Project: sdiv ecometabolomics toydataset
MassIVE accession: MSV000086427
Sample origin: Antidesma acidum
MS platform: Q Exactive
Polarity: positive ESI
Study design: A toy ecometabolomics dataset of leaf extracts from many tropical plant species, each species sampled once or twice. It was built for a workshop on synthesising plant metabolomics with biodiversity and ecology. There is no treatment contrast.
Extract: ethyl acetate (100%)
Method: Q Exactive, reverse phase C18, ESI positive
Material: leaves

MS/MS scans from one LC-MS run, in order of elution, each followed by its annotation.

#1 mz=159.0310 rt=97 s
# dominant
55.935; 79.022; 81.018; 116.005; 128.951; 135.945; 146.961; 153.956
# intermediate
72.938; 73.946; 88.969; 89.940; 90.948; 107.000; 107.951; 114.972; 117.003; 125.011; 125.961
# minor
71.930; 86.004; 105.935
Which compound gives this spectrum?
Unknown.

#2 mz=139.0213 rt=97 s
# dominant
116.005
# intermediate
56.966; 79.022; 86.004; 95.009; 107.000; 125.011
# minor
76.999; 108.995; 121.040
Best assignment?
Unknown.

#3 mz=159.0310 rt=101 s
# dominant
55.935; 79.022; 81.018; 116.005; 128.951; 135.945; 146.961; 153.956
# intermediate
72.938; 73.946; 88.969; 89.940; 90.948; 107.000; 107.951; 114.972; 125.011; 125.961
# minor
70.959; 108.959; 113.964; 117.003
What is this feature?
Unassigned.

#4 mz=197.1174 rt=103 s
# dominant
107.086 [C8H11+ loss of C3H6O3]; 133.101 [C10H13+ loss of CH2O2 + H2O]; 135.117 [C10H15+ loss of CH2O3]; 161.096 [C11H13O+ loss of 2 H2O]; 179.107 [C11H15O2+ loss of H2O]; 197.117 [C11H17O3+ (precursor)]
# intermediate
93.070 [C7H9+]; 105.070 [C8H9+ loss of C3H8O3]
# minor
91.055 [C7H7+]; 95.050 [C6H7O+]; 109.102 [C8H13+ loss of C3H4O3]; 119.086 [C9H11+ loss of C2H6O3]; 121.065 [C8H9O+ loss of C3H8O2]; 134.956; 137.096 [C9H13O+ loss of C2H4O2]; 150.951; 151.112 [C10H15O+ loss of CH2O2]
What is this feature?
Putatively Loliolide (C11H16O3, [M+H]+): C12(C)CC(O)CC(C)(C)C1=CC(=O)O2

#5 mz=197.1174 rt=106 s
# dominant
107.086 [C8H11+ loss of C3H6O3]; 133.101 [C10H13+ loss of CH2O2 + H2O]; 134.956; 135.117 [C10H15+ loss of CH2O3]; 150.951; 179.107 [C11H15O2+ loss of H2O]; 197.117 [C11H17O3+ (precursor)]
# intermediate
61.011; 72.938; 79.022; 90.948; 93.070 [C7H9+]; 105.070 [C8H9+ loss of C3H8O3]; 151.112 [C10H15O+ loss of CH2O2]; 152.968; 161.096 [C11H13O+ loss of 2 H2O]; 168.962; 178.946
# minor
108.959; 118.925; 119.926; 137.936
What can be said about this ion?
Likely formula C11H16O3 ([M+H]+, ion C11H17O3+). (p = 0.94).
Candidates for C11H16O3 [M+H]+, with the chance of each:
0.47 Loliolide, CC1(C)CC(O)CC2(C)OC(=O)C=C12
0.05 Pestalafuranone G, CC=CC1=C(CCC(C)O)COC1=O
0.03 CC1C=C(CO)C2(C)COC(=O)C12C
0.45 none of these

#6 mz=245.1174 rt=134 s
# dominant
81.034 [C5H5O+]; 84.960; 105.071 [C8H9+]; 129.070 [C10H9+]; 131.086 [C10H11+]; 143.085 [C11H11+]; 151.039 [C8H7O3+ loss of C7H10]; 155.085 [C12H11+ loss of C3H6O3]; 162.973; 166.078 [C13H10+•]; 171.117 [C13H15+ loss of C2H2O3]; 180.984; 181.101 [C14H13+ loss of CH2O2 + H2O]; 199.111 [C14H15O+ loss of CH2O2]; 227.106 [C15H15O2+ loss of H2O]; 245.117 [C15H17O3+ (precursor)]
# intermediate
79.055 [C6H7+]; 91.055 [C7H7+]; 133.065 [C9H9O+]; 143.049 [C10H7O+]; 157.065 [C11H9O+ loss of C4H8O2]; 189.054 [C11H9O3+ loss of C4H8]
Which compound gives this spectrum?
Ion formula C15H17O3+; adduct and structure open. (p = 1.00)

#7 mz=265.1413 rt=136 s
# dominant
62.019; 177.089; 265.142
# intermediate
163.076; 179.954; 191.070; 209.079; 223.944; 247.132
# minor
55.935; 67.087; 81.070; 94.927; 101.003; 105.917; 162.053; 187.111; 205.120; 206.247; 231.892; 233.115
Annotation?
Unknown.

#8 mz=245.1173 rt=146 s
# dominant
81.034 [C5H5O+]; 105.070 [C8H9+]; 166.078 [C13H10+•]; 171.117 [C13H15+ loss of C2H2O3]; 181.101 [C14H13+ loss of CH2O2 + H2O]; 199.112 [C14H15O+ loss of CH2O2]; 245.117 [C15H17O3+ (precursor)]
# intermediate
117.070 [C9H9+]; 129.070 [C10H9+]; 131.086 [C10H11+]; 133.065 [C9H9O+]; 143.049 [C10H7O+]; 143.086 [C11H11+]; 151.039 [C8H7O3+ loss of C7H10]; 155.085 [C12H11+ loss of C3H6O3]; 157.065 [C11H9O+ loss of C4H8O2]; 165.070 [C13H9+ loss of C2H8O3]; 169.101 [C13H13+ loss of C2H4O3]; 185.059 [C12H9O2+ loss of C3H8O]; 189.054 [C11H9O3+ loss of C4H8]; 203.070 [C12H11O3+ loss of C3H6]; 227.106 [C15H15O2+ loss of H2O]
What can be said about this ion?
Ion formula C15H17O3+; adduct and structure open. (p = 1.00)

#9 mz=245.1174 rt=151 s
# dominant
81.034 [C5H5O+]; 105.070 [C8H9+]; 166.078 [C13H10+•]; 171.117 [C13H15+ loss of C2H2O3]; 180.984; 181.101 [C14H13+ loss of CH2O2 + H2O]; 199.112 [C14H15O+ loss of CH2O2]; 245.117 [C15H17O3+ (precursor)]
# intermediate
79.055 [C6H7+]; 84.960; 117.070 [C9H9+]; 129.070 [C10H9+]; 131.085 [C10H11+]; 133.065 [C9H9O+]; 143.049 [C10H7O+]; 143.086 [C11H11+]; 155.085 [C12H11+ loss of C3H6O3]; 157.065 [C11H9O+ loss of C4H8O2]; 165.070 [C13H9+ loss of C2H8O3]; 169.101 [C13H13+ loss of C2H4O3]; 189.055 [C11H9O3+ loss of C4H8]; 227.106 [C15H15O2+ loss of H2O]
What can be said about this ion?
Ion formula C15H17O3+; adduct and structure open. (p = 1.00)

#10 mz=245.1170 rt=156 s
# dominant
81.034 [C5H5O+]; 84.960; 105.070 [C8H9+]; 131.085 [C10H11+]; 143.085 [C11H11+]; 155.085 [C12H11+ loss of C3H6O3]; 162.973; 166.078 [C13H10+•]; 171.117 [C13H15+ loss of C2H2O3]; 180.984; 181.101 [C14H13+ loss of CH2O2 + H2O]; 199.111; 227.107 [C15H15O2+ loss of H2O]; 245.117 [C15H17O3+ (precursor)]
# intermediate
129.070 [C10H9+]; 143.049 [C10H7O+]; 145.101 [C11H13+]; 151.039 [C8H7O3+ loss of C7H10]; 156.093 [C12H12+•]; 157.101 [C12H13+ loss of C3H4O3]; 169.101; 189.054 [C11H9O3+ loss of C4H8]
Annotation?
Ion formula C15H17O3+; adduct and structure open. (p = 1.00)

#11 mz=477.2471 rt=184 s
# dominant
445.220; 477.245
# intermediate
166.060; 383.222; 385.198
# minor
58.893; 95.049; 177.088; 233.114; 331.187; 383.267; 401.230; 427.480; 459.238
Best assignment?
Not annotated.

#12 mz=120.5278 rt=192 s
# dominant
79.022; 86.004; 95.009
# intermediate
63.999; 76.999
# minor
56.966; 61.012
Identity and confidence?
No annotation.

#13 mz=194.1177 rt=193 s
# dominant
135.044 [C8H7O2+ loss of C3H9N]; 194.118 [C11H16NO2+ (precursor)]
# intermediate
58.066 [C3H8N+]; 107.050 [C7H7O+ loss of C4H9NO]
# minor
135.117 [C10H15+ loss of CHNO2]
Which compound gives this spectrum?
Likely formula C11H16NO2 ([M]+, ion C11H16NO2+). (p = 0.88).
Candidates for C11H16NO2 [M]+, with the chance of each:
0.57 (4-carboxyphenyl)methyl-trimethylazanium, C[N+](C)(C)Cc1ccc(C(=O)O)cc1
0.06 (3-carboxyphenyl)methyl-trimethylazanium, C[N+](C)(C)Cc1cccc(C(=O)O)c1
0.37 none of these

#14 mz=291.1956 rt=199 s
# dominant
57.034 [C3H5O+]; 67.055 [C5H7+]; 79.055 [C6H7+]; 81.071 [C6H9+]; 91.055 [C7H7+]; 93.070 [C7H9+]; 95.086 [C7H11+]; 105.070 [C8H9+]; 107.086 [C8H11+]; 109.065 [C7H9O+]; 117.070 [C9H9+]; 119.086 [C9H11+]; 131.085 [C10H11+]; 133.101 [C10H13+]; 135.081 [C9H11O+]; 145.101 [C11H13+]; 147.080 [C10H11O+]; 157.101 [C12H13+]; 217.159 [C15H21O+ loss of C3H6O2]; 273.185 [C18H25O2+ loss of H2O]; 291.195 [C18H27O3+ (precursor)]
# intermediate
129.070 [C10H9+]
What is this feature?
Ion formula C18H27O3+; adduct and structure open. (p = 1.00)

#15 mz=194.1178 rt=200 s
# dominant
135.044 [C8H7O2+ loss of C3H9N]; 194.118 [C11H16NO2+ (precursor)]
# intermediate
58.066 [C3H8N+]
# minor
107.050 [C7H7O+ loss of C4H9NO]; 135.117 [C10H15+ loss of CHNO2]
Best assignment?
Likely formula C11H16NO2 ([M]+, ion C11H16NO2+). (p = 0.88).
Candidates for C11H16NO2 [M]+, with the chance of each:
0.57 (4-carboxyphenyl)methyl-trimethylazanium, C[N+](C)(C)Cc1ccc(C(=O)O)cc1
0.06 (3-carboxyphenyl)methyl-trimethylazanium, C[N+](C)(C)Cc1cccc(C(=O)O)c1
0.37 none of these

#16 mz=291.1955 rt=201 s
# dominant
79.055 [C6H7+]; 81.071 [C6H9+]; 91.055 [C7H7+]; 93.070 [C7H9+]; 107.086 [C8H11+]; 119.086 [C9H11+]; 131.086 [C10H11+]; 145.101 [C11H13+]; 147.080 [C10H11O+]; 273.185 [C18H25O2+ loss of H2O]; 291.195 [C18H27O3+ (precursor)]
# intermediate
55.055 [C4H7+]; 67.055 [C5H7+]; 83.086 [C6H11+]; 95.086 [C7H11+]; 97.102 [C7H13+]; 105.070 [C8H9+]; 125.096 [C8H13O+]; 133.101 [C10H13+]; 135.080 [C9H11O+]; 143.085 [C11H11+]; 161.096 [C11H13O+]
Identity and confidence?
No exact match. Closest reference: FA 18:2;O3 ([M+H-2H2O]+ 293.2111), shifted by -2.0157 (-H2). Ion formula C18H27O3+. The link is tentative.

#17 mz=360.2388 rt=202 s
# dominant
67.055 [C5H7+]; 79.055 [C6H7+]; 81.071 [C6H9+]; 82.042; 91.055 [C7H7+]; 93.071 [C7H9+]; 95.086 [C7H11+]; 105.070 [C8H9+]; 107.086 [C8H11+]; 119.086 [C9H11+]
# intermediate
55.055 [C4H7+]; 69.034 [C4H5O+]; 69.071 [C5H9+]; 71.050 [C4H7O+]; 83.086 [C6H11+]; 95.050 [C6H7O+]; 109.102 [C8H13+]; 117.070 [C9H9+]; 131.086 [C10H11+]; 133.101 [C10H13+]; 145.102 [C11H13+]; 275.201
Annotation?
Likely formula C18H30O6 ([M+NH4]+, ion C18H34NO6+). (p = 0.97)

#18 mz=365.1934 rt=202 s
# dominant
207.099 [C10H16NaO3+]
# intermediate
261.145; 365.194 [C18H30NaO6+ (precursor)]
What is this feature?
Likely formula C18H30O6 ([M+Na]+, ion C18H30NaO6+). (p = 0.96)

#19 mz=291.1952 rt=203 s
# dominant
81.070 [C6H9+]; 91.055 [C7H7+]; 93.070 [C7H9+]; 105.070 [C8H9+]; 119.086 [C9H11+]; 145.101 [C11H13+]; 273.185 [C18H25O2+ loss of H2O]; 291.194 [C18H27O3+ (precursor)]
# intermediate
67.055 [C5H7+]; 79.055 [C6H7+]; 95.086 [C7H11+]; 107.050 [C7H7O+]; 107.086 [C8H11+]; 109.065 [C7H9O+]; 121.065 [C8H9O+]; 121.101 [C9H13+]; 123.081 [C8H11O+]; 131.086 [C10H11+]; 135.080 [C9H11O+]; 149.096 [C10H13O+]; 157.101 [C12H13+]; 255.175 [C18H23O+ loss of 2 H2O]
Annotation?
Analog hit: FA 18:2;O3 | [M+H-2H2O]+ | delta -2.0157 | -H2. Ion formula C18H27O3+. The formula is firmer than the structure.

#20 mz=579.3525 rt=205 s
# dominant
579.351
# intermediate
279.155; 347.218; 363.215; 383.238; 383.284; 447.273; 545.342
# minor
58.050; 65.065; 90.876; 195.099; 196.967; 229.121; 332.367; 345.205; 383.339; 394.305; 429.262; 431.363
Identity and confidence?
No annotation.

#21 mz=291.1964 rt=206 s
# dominant
57.035 [C3H5O+]; 67.055 [C5H7+]; 79.055 [C6H7+]; 81.071 [C6H9+]; 85.066 [C5H9O+]; 91.055 [C7H7+]; 93.071 [C7H9+]; 95.086 [C7H11+]; 105.070 [C8H9+]; 107.086 [C8H11+]; 109.065 [C7H9O+]; 117.070 [C9H9+]; 119.086 [C9H11+]; 131.086 [C10H11+]; 133.101 [C10H13+]; 135.081 [C9H11O+]; 145.102 [C11H13+]; 217.159 [C15H21O+ loss of C3H6O2]; 273.186 [C18H25O2+ loss of H2O]; 291.195 [C18H27O3+ (precursor)]
# intermediate
55.055 [C4H7+]; 69.071 [C5H9+]
Which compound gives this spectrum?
Ion formula C18H27O3+; adduct and structure open. (p = 1.00)

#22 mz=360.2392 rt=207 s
# dominant
55.055 [C4H7+]; 57.034 [C3H5O+]; 67.055 [C5H7+]; 69.034 [C4H5O+]; 69.071 [C5H9+]; 79.055 [C6H7+]; 81.034 [C5H5O+]; 81.071 [C6H9+]; 83.050 [C5H7O+]; 91.055 [C7H7+]; 93.070 [C7H9+]; 95.050 [C6H7O+]; 95.086 [C7H11+]; 97.065 [C6H9O+]; 105.071 [C8H9+]; 107.086 [C8H11+]; 119.086 [C9H11+]; 121.101 [C9H13+]; 131.086 [C10H11+]; 139.112 [C9H15O+]
# intermediate
117.070 [C9H9+]; 167.107 [C10H15O2+]
What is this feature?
Likely formula C18H30O6 ([M+NH4]+, ion C18H34NO6+). (p = 0.98)

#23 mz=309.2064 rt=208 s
# dominant
85.066 [C5H9O+]; 95.050 [C6H7O+]; 109.065 [C7H9O+]; 113.060 [C6H9O2+]; 291.195 [C18H27O3+ loss of H2O]
# intermediate
57.034 [C3H5O+]; 67.055 [C5H7+]; 79.055 [C6H7+]; 81.071 [C6H9+]; 91.055 [C7H7+]; 93.070 [C7H9+]; 95.086 [C7H11+]; 105.070 [C8H9+]; 107.086 [C8H11+]; 119.086 [C9H11+]; 131.085 [C10H11+]; 133.102 [C10H13+]; 135.080 [C9H11O+]; 145.101 [C11H13+]; 161.096 [C11H13O+]; 217.158 [C15H21O+ loss of C3H8O3]; 273.184
Annotation?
Ion formula C18H29O4+; adduct and structure open. (p = 0.97).
Candidates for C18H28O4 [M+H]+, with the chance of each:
0.11 9-L1-PhytoP (LMFA02030005), CCC1=C(C=CC(O)CCCCCCCC(=O)O)CCC1=O
0.89 none of these

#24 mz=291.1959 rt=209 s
# dominant
79.055 [C6H7+]; 81.071 [C6H9+]; 93.071 [C7H9+]; 109.065 [C7H9O+]; 119.086 [C9H11+]; 135.080 [C9H11O+]; 273.185 [C18H25O2+ loss of H2O]; 291.195 [C18H27O3+ (precursor)]
# intermediate
67.055 [C5H7+]; 69.071 [C5H9+]; 91.055 [C7H7+]; 95.049 [C6H7O+]; 95.086 [C7H11+]; 105.070 [C8H9+]; 107.086 [C8H11+]; 117.070 [C9H9+]; 121.101 [C9H13+]; 131.086 [C10H11+]; 145.101 [C11H13+]; 147.080 [C10H11O+]; 157.101 [C12H13+]; 159.117 [C12H15+]
Annotation?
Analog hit: FA 18:2;O3 | [M+H-2H2O]+ | delta -2.0157 | -H2. Ion formula C18H27O3+. The scaffold is a hypothesis. Co-elutes with 23, which gives this ion as a fragment: possibly formed in the source.

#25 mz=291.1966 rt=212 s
# dominant
67.055 [C5H7+]; 69.034 [C4H5O+]; 69.071 [C5H9+]; 79.055 [C6H7+]; 81.071 [C6H9+]; 91.055 [C7H7+]; 93.070 [C7H9+]; 95.086 [C7H11+]; 105.070 [C8H9+]; 107.086 [C8H11+]; 109.065 [C7H9O+]; 109.102 [C8H13+]; 119.086 [C9H11+]; 121.065 [C8H9O+]; 131.086 [C10H11+]; 133.102 [C10H13+]; 145.101 [C11H13+]; 147.081 [C10H11O+]; 149.097 [C10H13O+]; 273.185 [C18H25O2+ loss of H2O]; 291.195 [C18H27O3+ (precursor)]
# intermediate
55.055 [C4H7+]
Identity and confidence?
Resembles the [M+H-H2O]+ spectrum of FA 18:3;O2 (m/z 293.2111); the precursor differs by -H2. That gives C18H27O3+. The formula is firmer than the structure. May be an in-source fragment of 23.
